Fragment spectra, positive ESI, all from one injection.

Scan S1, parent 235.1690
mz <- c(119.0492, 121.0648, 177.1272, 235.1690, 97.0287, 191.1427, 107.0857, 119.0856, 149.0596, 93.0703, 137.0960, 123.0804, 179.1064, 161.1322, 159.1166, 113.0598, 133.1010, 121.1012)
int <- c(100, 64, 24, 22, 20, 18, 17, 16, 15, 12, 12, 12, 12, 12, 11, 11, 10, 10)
assignment <- c("C8H7O+", "C8H9O+", "C12H17O+", "C15H23O2+ precursor", "C5H5O2+", "C13H19O+", "C8H11+", "C9H11+", "C9H9O2+", "C7H9+", "C9H13O+", "C8H11O+", "C11H15O2+", "C12H17+", "C12H15+", "C6H9O2+", "C10H13+", "C9H13+")
-> C15H23O2+; most likely C15H22O2 as [M+H]+. No structure assigned. Confidence 0.92. RT 1.2 min. CE 30.

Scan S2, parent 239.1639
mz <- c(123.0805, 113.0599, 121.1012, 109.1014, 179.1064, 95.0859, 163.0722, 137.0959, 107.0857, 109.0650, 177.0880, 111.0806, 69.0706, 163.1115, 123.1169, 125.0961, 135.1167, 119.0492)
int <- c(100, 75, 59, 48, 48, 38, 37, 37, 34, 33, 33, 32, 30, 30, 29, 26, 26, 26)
assignment <- c("C8H11O+", "C6H9O2+", "C9H13+", "C8H13+", "C11H15O2+", "C7H11+", NA, "C9H13O+", "C8H11+", "C7H9O+", NA, "C7H11O+", "C5H9+", "C11H15O+", NA, "C8H13O+", "C10H15+", "C8H7O+")
-> Ion formula C14H23O3+; adduct and structure open. Confidence 1.00. RT 1.3 min. CE 30.

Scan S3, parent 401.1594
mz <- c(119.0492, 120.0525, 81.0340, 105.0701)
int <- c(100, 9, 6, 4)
assignment <- c("C8H7O+", NA, "C5H5O+", NA)
-> C22H25O7+; most likely C22H24O7 as [M+H]+. No structure assigned. Likely class: Benzene and substituted derivatives. Confidence 0.95. RT 1.3 min. CE 30.

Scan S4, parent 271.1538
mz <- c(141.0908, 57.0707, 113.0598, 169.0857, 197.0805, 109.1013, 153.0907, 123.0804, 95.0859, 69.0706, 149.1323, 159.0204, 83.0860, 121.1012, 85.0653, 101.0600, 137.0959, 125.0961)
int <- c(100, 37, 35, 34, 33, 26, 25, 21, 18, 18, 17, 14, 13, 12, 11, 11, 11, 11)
assignment <- c("C8H13O2+", "C4H9+", "C6H9O2+", "C9H13O3+", "C10H13O4+", "C8H13+", "C9H13O2+", "C8H11O+", "C7H11+", "C5H9+", "C11H17+", NA, "C6H11+", "C9H13+", "C5H9O+", "C5H9O2+", "C9H13O+", "C8H13O+")
-> Ion formula C14H23O5+; adduct and structure open. Confidence 0.99. RT 1.3 min. CE 30.

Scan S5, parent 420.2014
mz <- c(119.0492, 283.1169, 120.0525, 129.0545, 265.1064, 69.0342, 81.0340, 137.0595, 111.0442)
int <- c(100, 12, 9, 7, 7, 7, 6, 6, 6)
assignment <- c("C8H7O+", NA, NA, "C6H9O3+", NA, "C4H5O+", "C5H5O+", "C8H9O2+", "C6H7O2+")
-> C22H30NO7+; most likely C22H26O7 as [M+NH4]+. No structure assigned. Likely class: Benzene and substituted derivatives. Confidence 0.98. RT 1.3 min. CE 30.

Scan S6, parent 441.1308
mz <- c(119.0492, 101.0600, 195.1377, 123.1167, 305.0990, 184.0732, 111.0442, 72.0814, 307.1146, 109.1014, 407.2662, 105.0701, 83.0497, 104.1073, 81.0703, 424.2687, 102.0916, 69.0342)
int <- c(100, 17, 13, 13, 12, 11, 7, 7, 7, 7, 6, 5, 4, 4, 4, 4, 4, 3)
assignment <- c("C8H7O+", "C5H9O2+", "C12H19O2+", NA, NA, "C9H12O4+•", "C6H7O2+", NA, NA, "C8H13+", NA, "C8H9+", "C5H7O+", NA, "C6H9+", NA, NA, NA)
-> C22H26KO7+; most likely C22H26O7 as [M+K]+. No structure assigned. Likely class: Benzene and substituted derivatives. This ion alone may not settle the call. Confidence 0.90. RT 1.4 min. CE 30.

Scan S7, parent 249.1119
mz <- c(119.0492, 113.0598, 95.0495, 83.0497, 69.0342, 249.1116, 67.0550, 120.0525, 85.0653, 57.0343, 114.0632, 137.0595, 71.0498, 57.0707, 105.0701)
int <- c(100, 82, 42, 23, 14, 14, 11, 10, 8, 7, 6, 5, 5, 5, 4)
assignment <- c("C8H7O+", "C6H9O2+", "C6H7O+", "C5H7O+", "C4H5O+", "C14H17O4+ precursor", "C5H7+", NA, "C5H9O+", "C3H5O+", NA, "C8H9O2+", "C4H7O+", "C4H9+", NA)
-> Ion formula C14H17O4+; adduct and structure open. Confidence 0.99. RT 1.4 min. CE 30.
Ranked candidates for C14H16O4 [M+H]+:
- Cc1ccc(C2OCC3OC=CC(O)C3O2)cc1 0.10
- not listed 0.90

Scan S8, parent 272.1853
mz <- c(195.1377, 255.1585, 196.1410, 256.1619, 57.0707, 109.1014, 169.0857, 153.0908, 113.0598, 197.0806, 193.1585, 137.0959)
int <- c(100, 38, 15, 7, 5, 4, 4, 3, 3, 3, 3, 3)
assignment <- c("C12H19O2+", NA, NA, NA, "C4H9+", NA, NA, NA, NA, NA, NA, NA)
-> C14H26NO4+; most likely C14H22O4 as [M+NH4]+. No structure assigned. Confidence 0.99. RT 1.4 min. CE 30.
Ranked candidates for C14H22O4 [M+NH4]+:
- CCC1(C(C)C)OC(=O)C(=C(C)OC(C)=O)C1C 0.17
- CC(C)(C)CC(C)(C)C1=CC(=O)OC1CC(=O)O 0.06
- CCC1(CC)OC(=O)C(=C(C)OC(C)=O)C1(C)C 0.05
- not listed 0.72

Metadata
Sample origin: Cricetulus griseus
Instrument: Thermo Q Exactive Orbitrap
Material: Golgi membrane from CHO cells
Extract: acidified chloroform/methanol (1:2)
Sample metadata: chromatography: Reversed phase; ACQUITY BEH C8 column (2.1 × 100 mm, 1.7 µm); Golgi membrane sample
Dataset: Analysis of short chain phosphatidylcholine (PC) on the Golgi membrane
